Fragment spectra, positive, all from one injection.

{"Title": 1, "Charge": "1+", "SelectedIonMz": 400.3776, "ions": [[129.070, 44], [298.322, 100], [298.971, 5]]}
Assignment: Composition C24H50NO3+; not identified further. RT = 13.9 min

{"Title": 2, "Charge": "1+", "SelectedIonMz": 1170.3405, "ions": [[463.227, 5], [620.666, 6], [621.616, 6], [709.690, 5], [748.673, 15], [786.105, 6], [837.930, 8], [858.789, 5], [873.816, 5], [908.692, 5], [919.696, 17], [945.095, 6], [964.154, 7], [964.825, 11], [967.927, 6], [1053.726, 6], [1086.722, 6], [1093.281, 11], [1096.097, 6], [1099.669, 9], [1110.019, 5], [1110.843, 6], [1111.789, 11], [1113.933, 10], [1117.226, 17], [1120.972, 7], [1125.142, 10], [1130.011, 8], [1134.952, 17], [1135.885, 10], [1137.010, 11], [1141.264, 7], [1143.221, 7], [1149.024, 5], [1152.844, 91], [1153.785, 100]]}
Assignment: Not annotated. RT = 25.4 min

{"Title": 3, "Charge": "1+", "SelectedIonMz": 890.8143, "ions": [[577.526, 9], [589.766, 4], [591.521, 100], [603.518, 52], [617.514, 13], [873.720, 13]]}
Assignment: Composition C56H108NO6+; not identified further. RT = 28.2 min.
Peak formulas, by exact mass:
- m/z 591.521 C37H69NO4+•

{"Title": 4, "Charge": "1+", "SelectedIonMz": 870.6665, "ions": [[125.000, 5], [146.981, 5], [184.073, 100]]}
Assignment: No annotation. RT = 21.3 min

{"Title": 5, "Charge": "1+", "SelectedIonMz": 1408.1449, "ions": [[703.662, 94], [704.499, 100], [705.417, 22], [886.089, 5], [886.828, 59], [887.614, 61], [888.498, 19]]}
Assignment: No annotation. RT = 18.0 min

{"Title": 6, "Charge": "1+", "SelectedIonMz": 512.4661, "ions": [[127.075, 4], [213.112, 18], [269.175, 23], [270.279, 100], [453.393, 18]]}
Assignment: Best ion formula, uncertain: C31H62NO4+. RT = 15.1 min.
Peak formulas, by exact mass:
- m/z 453.393 C28H53O4+ (C3H9N lost)
- m/z 270.279 C17H36NO+
- m/z 269.175 C15H25O4+
- m/z 213.112 C11H17O4+
- m/z 127.075 C7H11O2+

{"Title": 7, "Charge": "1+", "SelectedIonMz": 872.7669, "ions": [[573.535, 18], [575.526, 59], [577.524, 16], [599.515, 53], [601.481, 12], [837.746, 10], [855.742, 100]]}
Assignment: Best ion formula, uncertain: C55H102NO6+. RT = 27.2 min.
Peak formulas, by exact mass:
- m/z 855.742 C55H99O6+ (NH3 lost)
- m/z 601.481 C38H65O5+
- m/z 575.526 C34H71O6+

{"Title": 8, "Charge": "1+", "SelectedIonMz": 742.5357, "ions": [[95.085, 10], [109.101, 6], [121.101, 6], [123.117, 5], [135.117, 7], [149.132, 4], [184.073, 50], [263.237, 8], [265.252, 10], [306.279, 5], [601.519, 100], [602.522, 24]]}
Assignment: Composition C41H77NO8P+; not identified further. RT = 19.4 min.
Peak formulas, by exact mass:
- m/z 601.519 C39H69O4+
- m/z 306.279 C20H36NO+
- m/z 265.252 C18H33O+
- m/z 263.237 C18H31O+
- m/z 184.073 C5H15NO4P+
- m/z 149.132 C11H17+
- m/z 135.117 C10H15+
- m/z 123.117 C9H15+
- m/z 121.101 C9H13+
- m/z 109.101 C8H13+
- m/z 95.085 C7H11+

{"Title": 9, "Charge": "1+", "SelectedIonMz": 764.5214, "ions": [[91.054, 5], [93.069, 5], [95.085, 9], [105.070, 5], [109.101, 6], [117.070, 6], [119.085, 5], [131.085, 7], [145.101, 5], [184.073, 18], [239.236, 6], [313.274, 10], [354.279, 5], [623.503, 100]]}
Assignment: Composition C43H75NO8P+; not identified further. Likely class: Glycerophospholipids. RT = 18.5 min.
Peak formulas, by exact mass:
- m/z 623.503 C41H67O4+
- m/z 354.279 C24H36NO+
- m/z 313.274 C19H37O3+
- m/z 239.236 C16H31O+
- m/z 184.073 C5H15NO4P+
- m/z 145.101 C11H13+
- m/z 131.085 C10H11+
- m/z 119.085 C9H11+
- m/z 117.070 C9H9+
- m/z 109.101 C8H13+
- m/z 105.070 C8H9+
- m/z 95.085 C7H11+
- m/z 93.069 C7H9+
- m/z 91.054 C7H7+

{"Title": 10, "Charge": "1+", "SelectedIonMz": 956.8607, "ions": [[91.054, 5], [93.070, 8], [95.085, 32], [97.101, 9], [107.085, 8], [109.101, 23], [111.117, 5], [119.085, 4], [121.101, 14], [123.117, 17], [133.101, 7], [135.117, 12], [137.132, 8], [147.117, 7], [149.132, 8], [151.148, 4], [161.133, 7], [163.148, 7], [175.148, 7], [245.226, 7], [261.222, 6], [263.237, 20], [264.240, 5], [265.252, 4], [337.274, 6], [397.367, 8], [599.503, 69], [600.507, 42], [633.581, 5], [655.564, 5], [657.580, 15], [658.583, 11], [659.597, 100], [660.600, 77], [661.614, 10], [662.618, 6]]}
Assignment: triacylglycerol; TG 58:4; C61H110O6; [M+NH4]+. RT = 28.7 min.
Peak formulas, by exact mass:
- m/z 661.614 C43H81O4+
- m/z 659.597 C43H79O4+
- m/z 657.580 C43H77O4+
- m/z 655.564 C43H75O4+
- m/z 633.581 C41H77O4+
- m/z 599.503 C39H67O4+
- m/z 397.367 C25H49O3+
- m/z 337.274 C21H37O3+
- m/z 265.252 C18H33O+
- m/z 263.237 C18H31O+
- m/z 261.222 C18H29O+
- m/z 245.226 C18H29+
- m/z 175.148 C13H19+
- m/z 163.148 C12H19+
- m/z 161.133 C12H17+
- m/z 151.148 C11H19+
- m/z 149.132 C11H17+
- m/z 147.117 C11H15+
- m/z 137.132 C10H17+
- m/z 135.117 C10H15+
- m/z 133.101 C10H13+
- m/z 123.117 C9H15+
- m/z 121.101 C9H13+
- m/z 119.085 C9H11+
- m/z 111.117 C8H15+
- m/z 109.101 C8H13+
- m/z 107.085 C8H11+
- m/z 97.101 C7H13+
- m/z 95.085 C7H11+
- m/z 93.070 C7H9+
- m/z 91.054 C7H7+

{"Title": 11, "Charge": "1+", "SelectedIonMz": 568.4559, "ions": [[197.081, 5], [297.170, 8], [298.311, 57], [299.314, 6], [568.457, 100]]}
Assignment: Level 4: C33H61NO6 | [M+H]+. RT = 15.9 min.
Peak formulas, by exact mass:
- m/z 568.457 C33H62NO6+ (precursor)
- m/z 298.311 C19H40NO+
- m/z 297.170 C16H25O5+
- m/z 197.081 C10H13O4+

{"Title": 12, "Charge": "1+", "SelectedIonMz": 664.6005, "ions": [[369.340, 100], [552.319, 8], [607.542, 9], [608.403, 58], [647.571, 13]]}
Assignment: Composition C45H78NO2+; not identified further. Another ion of the same compound would help confirm this. RT = 27.8 min.
Peak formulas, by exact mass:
- m/z 607.542 C42H71O2+ (C3H7N lost)
- m/z 369.340 C26H43N+•

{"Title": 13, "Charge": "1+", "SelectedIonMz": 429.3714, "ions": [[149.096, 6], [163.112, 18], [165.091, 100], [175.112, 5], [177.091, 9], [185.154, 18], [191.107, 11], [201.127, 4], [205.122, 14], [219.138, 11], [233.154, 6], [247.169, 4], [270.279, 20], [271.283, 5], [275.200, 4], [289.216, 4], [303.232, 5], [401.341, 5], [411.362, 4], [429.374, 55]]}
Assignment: Composition C29H49O2+; not identified further. RT = 15.7 min.
Peak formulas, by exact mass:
- m/z 429.374 C29H49O2+ (precursor)
- m/z 411.362 C29H47O+ (H2O lost)
- m/z 401.341 C27H45O2+ (C2H4 lost)
- m/z 303.232 C20H31O2+
- m/z 289.216 C19H29O2+
- m/z 275.200 C18H27O2+
- m/z 247.169 C16H23O2+
- m/z 233.154 C15H21O2+
- m/z 219.138 C14H19O2+
- m/z 205.122 C13H17O2+
- m/z 201.127 C14H17O+
- m/z 191.107 C12H15O2+
- m/z 185.154 C11H21O2+
- m/z 177.091 C11H13O2+
- m/z 175.112 C12H15O+
- m/z 165.091 C10H13O2+
- m/z 163.112 C11H15O+
- m/z 149.096 C10H13O+

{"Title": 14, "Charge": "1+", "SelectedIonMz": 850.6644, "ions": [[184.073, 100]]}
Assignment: [M+H]+ of PC O-42:5, C50H92NO7P (rule-based lipid annotation). Only the total of carbons and double bonds is known. RT = 22.7 min.
Peak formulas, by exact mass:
- m/z 184.073 C5H15NO4P+

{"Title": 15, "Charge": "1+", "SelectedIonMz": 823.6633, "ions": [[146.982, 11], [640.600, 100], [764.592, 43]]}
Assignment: Likely formula C46H93N2O6P ([M+Na]+, ion C46H93N2NaO6P+). RT = 23.7 min.
Peak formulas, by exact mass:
- m/z 764.592 C43H84NNaO6P+ (C3H9N lost)
- m/z 146.982 C2H5NaO4P+

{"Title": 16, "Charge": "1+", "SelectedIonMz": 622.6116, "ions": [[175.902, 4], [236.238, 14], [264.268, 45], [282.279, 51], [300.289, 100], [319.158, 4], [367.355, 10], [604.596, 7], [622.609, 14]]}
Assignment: [M+H]+ of Cer 40:1;O2, C40H79NO3 (rule-based lipid annotation). RT = 24.3 min.
Peak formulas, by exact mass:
- m/z 622.609 C40H80NO3+ (precursor)
- m/z 367.355 C24H47O2+
- m/z 300.289 C18H38NO2+
- m/z 282.279 C18H36NO+
- m/z 264.268 C18H34N+
- m/z 236.238 C16H30N+

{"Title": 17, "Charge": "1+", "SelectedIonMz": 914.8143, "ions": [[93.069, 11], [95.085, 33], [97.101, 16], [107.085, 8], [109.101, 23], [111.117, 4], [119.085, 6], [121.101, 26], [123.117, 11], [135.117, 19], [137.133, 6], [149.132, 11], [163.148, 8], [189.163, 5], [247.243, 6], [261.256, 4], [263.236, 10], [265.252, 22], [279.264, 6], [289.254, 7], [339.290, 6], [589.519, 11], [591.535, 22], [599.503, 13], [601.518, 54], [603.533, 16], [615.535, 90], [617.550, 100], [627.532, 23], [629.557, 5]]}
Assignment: triacylglycerol; TG 55:4; C58H104O6; [M+NH4]+. RT = 27.9 min.
Peak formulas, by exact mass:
- m/z 627.532 C41H71O4+
- m/z 617.550 C40H73O4+
- m/z 615.535 C40H71O4+
- m/z 603.533 C39H71O4+
- m/z 601.518 C39H69O4+
- m/z 599.503 C39H67O4+
- m/z 591.535 C38H71O4+
- m/z 589.519 C38H69O4+
- m/z 339.290 C21H39O3+
- m/z 265.252 C18H33O+
- m/z 263.236 C18H31O+
- m/z 247.243 C18H31+
- m/z 189.163 C14H21+
- m/z 163.148 C12H19+
- m/z 149.132 C11H17+
- m/z 137.133 C10H17+
- m/z 135.117 C10H15+
- m/z 123.117 C9H15+
- m/z 121.101 C9H13+
- m/z 119.085 C9H11+
- m/z 111.117 C8H15+
- m/z 109.101 C8H13+
- m/z 107.085 C8H11+
- m/z 97.101 C7H13+
- m/z 95.085 C7H11+
- m/z 93.069 C7H9+

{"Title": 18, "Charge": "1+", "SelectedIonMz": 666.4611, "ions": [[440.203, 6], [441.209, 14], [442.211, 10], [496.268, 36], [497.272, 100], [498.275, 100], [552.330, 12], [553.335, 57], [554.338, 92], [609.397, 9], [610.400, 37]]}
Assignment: No annotation. RT = 20.9 min

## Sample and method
Source: Homo sapiens
Preparation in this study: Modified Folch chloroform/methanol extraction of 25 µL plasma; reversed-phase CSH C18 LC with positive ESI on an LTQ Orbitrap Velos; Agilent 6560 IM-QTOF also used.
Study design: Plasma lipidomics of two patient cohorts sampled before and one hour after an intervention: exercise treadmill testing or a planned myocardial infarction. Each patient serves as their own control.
Extract: modified Folch chloroform/methanol
Method: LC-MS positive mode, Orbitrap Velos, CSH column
Material: plasma
Study: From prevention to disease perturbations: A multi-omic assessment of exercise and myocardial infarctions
